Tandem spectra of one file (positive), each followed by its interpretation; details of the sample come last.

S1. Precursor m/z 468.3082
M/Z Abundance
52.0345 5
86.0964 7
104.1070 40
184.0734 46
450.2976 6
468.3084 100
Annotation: Fragments are those of a lysophosphatidylcholine. Mass fits LPC 14:0, C22H46NO7P, as [M+H]+. The spectrum gives chain length, not branching or attachment site.

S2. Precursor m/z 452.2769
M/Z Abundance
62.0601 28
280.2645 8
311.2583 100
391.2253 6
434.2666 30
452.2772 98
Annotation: Fragment formulas: 434.2666 C21H41NO6P+, 311.2583 C19H35O3+. Lipid: LPE 16:1 (C21H42NO7P, [M+H]+).

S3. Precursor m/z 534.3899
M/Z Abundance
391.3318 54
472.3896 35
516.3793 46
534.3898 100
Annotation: Peaks explained: 516.3793 C30H50N3O4+, 391.3318 C24H43N2O2+. Composition C30H52N3O5+; not identified further.
Ranked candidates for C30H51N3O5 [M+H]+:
CC1NC(CC(CC=O)CCC2C#CCC3CC(C)(CCN3)NCC(O)(CC(=O)O)CCCC2)CCC1O 0.21
CC1C(O)CCC2CC(CCC3C#CCC4CC(C)(CCN4)NCC(O)(CC(=O)O)CCC(O)C3)CCN21 (in silico) 0.06
other 0.73

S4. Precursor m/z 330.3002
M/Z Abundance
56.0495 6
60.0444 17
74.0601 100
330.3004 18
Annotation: Composition C19H40NO3+; not identified further.

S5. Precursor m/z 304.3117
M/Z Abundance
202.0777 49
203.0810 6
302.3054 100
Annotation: Unassigned.

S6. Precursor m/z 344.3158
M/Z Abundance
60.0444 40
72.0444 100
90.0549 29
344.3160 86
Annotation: Assigned ions: 90.0549 C3H8NO2+, 72.0444 C3H6NO+, 60.0444 C2H6NO+. Composition C20H42NO3+; not identified further.

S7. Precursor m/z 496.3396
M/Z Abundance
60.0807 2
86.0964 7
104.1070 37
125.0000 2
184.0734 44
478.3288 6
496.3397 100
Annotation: Fragments are those of a lysophosphatidylcholine. Mass fits LPC 16:0, C24H50NO7P, as [M+H]+.

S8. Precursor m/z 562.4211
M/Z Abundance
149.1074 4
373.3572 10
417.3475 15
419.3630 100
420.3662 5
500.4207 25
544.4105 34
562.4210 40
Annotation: Best ion formula, uncertain: C32H56N3O5+.
Ranked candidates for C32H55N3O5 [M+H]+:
CC(=O)NCCCCNC1CCC2(C)C(C1)CC(O)C1C2CCC2(C)C(C(C)CCC(=O)NCC(=O)O)CCC12 0.11
CC1C(O)CCC2CC(CCCC3C#CCC4CC(C)(CCN4)NCC(O)(CC(=O)O)CCC(CO)C3)CCN21 (in silico) 0.05
other 0.84

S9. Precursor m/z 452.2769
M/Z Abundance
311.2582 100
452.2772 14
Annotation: LPE 16:1, C21H42NO7P, [M+H]+; lysophosphatidylethanolamine by its class-specific fragments.

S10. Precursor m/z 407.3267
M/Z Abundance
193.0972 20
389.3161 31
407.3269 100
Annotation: Fragment formulas: 389.3161 C24H41N2O2+, 193.0972 C10H13N2O2+. Composition C24H43N2O3+; not identified further.

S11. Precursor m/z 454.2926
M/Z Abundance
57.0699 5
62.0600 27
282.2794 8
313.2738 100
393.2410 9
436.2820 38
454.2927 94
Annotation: LPE 16:0, C21H44NO7P, [M+H]+; lysophosphatidylethanolamine by its class-specific fragments. Branching and the place of the chain on the backbone are not determined.

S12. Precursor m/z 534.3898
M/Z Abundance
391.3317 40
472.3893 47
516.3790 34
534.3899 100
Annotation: Composition C30H52N3O5+; not identified further.
Ranked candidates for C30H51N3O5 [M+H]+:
CC1NC(CC(CC=O)CCC2C#CCC3CC(C)(CCN3)NCC(O)(CC(=O)O)CCCC2)CCC1O 0.21
CC1C(O)CCC2CC(CCC3C#CCC4CC(C)(CCN4)NCC(O)(CC(=O)O)CCC(O)C3)CCN21 (in silico) 0.06
other 0.73

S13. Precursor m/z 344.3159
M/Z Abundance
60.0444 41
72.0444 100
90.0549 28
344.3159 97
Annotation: Composition C20H42NO3+; not identified further.

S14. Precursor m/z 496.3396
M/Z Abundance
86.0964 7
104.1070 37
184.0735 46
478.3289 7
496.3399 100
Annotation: Main product ions: 478.3289 C24H49NO6P+, 184.0735 C5H15NO4P+, 104.1070 C5H14NO+, 86.0964 C5H12N+. Composition C24H51NO7P+; not identified further. Likely class: Glycerophospholipids.

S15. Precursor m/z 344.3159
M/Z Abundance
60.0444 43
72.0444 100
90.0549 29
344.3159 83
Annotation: Composition C20H42NO3+; not identified further.

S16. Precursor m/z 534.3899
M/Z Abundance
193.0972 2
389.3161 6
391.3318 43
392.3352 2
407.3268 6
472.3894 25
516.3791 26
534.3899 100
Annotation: Composition C30H52N3O5+; not identified further.
Ranked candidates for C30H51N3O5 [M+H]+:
CC1NC(CC(CC=O)CCC2C#CCC3CC(C)(CCN3)NCC(O)(CC(=O)O)CCCC2)CCC1O 0.21
CC1C(O)CCC2CC(CCC3C#CCC4CC(C)(CCN4)NCC(O)(CC(=O)O)CCC(O)C3)CCN21 (in silico) 0.06
other 0.73

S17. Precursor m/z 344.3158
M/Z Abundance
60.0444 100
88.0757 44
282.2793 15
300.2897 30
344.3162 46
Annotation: Composition C20H42NO3+; not identified further.

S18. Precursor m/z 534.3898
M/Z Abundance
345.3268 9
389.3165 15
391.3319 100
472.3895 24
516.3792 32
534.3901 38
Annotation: Peaks explained: 516.3792 C30H50N3O4+, 472.3895 C29H50N3O2+, 391.3319 C24H43N2O2+, 389.3165 C24H41N2O2+, 345.3268 C23H41N2+. Composition C30H52N3O5+; not identified further.
Ranked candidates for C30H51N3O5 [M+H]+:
CC1NC(CC(CC=O)CCC2C#CCC3CC(C)(CCN3)NCC(O)(CC(=O)O)CCCC2)CCC1O 0.21
CC1C(O)CCC2CC(CCC3C#CCC4CC(C)(CCN4)NCC(O)(CC(=O)O)CCC(O)C3)CCN21 (in silico) 0.06
other 0.73

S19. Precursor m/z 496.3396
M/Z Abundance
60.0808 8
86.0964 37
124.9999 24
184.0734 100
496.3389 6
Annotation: Composition C24H51NO7P+; not identified further. Likely class: Glycerophospholipids.

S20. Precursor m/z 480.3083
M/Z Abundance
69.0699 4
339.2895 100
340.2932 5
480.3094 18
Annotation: [M+H]+ of LPE 18:1, C23H46NO7P (rule-based lipid annotation). Double-bond position and branching are not determined.

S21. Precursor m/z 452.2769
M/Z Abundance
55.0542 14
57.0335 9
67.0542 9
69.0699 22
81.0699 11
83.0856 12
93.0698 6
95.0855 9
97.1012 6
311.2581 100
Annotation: Fragments: 311.2581 C19H35O3+, 83.0856 C6H11+, 69.0699 C5H9+, 55.0542 C4H7+. LPE 16:1, C21H42NO7P, [M+H]+; lysophosphatidylethanolamine by its class-specific fragments.

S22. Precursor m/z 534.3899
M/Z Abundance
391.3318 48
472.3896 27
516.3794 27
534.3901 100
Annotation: Fragments: 516.3794 C30H50N3O4+, 472.3896 C29H50N3O2+, 391.3318 C24H43N2O2+. Composition C30H52N3O5+; not identified further.
Ranked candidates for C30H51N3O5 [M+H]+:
CC1NC(CC(CC=O)CCC2C#CCC3CC(C)(CCN3)NCC(O)(CC(=O)O)CCCC2)CCC1O 0.21
CC1C(O)CCC2CC(CCC3C#CCC4CC(C)(CCN4)NCC(O)(CC(=O)O)CCC(O)C3)CCN21 (in silico) 0.06
other 0.73

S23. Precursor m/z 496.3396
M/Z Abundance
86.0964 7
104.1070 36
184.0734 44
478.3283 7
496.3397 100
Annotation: Composition C24H51NO7P+; not identified further. Likely class: Glycerophospholipids.

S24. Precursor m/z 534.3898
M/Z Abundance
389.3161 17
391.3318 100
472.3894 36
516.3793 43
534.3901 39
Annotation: Composition C30H52N3O5+; not identified further.
Ranked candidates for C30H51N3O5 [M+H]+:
CC1NC(CC(CC=O)CCC2C#CCC3CC(C)(CCN3)NCC(O)(CC(=O)O)CCCC2)CCC1O 0.21
CC1C(O)CCC2CC(CCC3C#CCC4CC(C)(CCN4)NCC(O)(CC(=O)O)CCC(O)C3)CCN21 (in silico) 0.06
other 0.73

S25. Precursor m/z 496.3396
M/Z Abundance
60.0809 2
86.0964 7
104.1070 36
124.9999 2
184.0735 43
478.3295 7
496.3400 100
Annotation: Main product ions: 184.0735 C5H15NO4P+, 104.1070 C5H14NO+. Lipid: LPC 16:0 (C24H50NO7P, [M+H]+). Branching and the place of the chain on the backbone are not determined.

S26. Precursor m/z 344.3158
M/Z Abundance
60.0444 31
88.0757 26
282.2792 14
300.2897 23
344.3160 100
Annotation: Composition C20H42NO3+; not identified further.

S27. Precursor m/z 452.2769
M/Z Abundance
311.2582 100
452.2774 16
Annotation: lysophosphatidylethanolamine; LPE 16:1; C21H42NO7P; [M+H]+.

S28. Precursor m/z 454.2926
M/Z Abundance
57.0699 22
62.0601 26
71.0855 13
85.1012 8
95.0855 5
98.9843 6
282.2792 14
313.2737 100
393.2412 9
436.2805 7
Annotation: Fragments are those of a lysophosphatidylethanolamine. Mass fits LPE 16:0, C21H44NO7P, as [M+H]+.

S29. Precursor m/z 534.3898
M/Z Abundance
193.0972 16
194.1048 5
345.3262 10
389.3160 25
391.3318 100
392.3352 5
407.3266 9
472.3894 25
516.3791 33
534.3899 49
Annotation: Assigned ions: 516.3791 C30H50N3O4+, 391.3318 C24H43N2O2+. Composition C30H52N3O5+; not identified further.
Ranked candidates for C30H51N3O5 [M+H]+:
CC1NC(CC(CC=O)CCC2C#CCC3CC(C)(CCN3)NCC(O)(CC(=O)O)CCCC2)CCC1O 0.21
CC1C(O)CCC2CC(CCC3C#CCC4CC(C)(CCN4)NCC(O)(CC(=O)O)CCC(O)C3)CCN21 (in silico) 0.06
other 0.73

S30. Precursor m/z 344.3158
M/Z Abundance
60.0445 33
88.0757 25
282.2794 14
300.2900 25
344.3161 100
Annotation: Composition C20H42NO3+; not identified further.
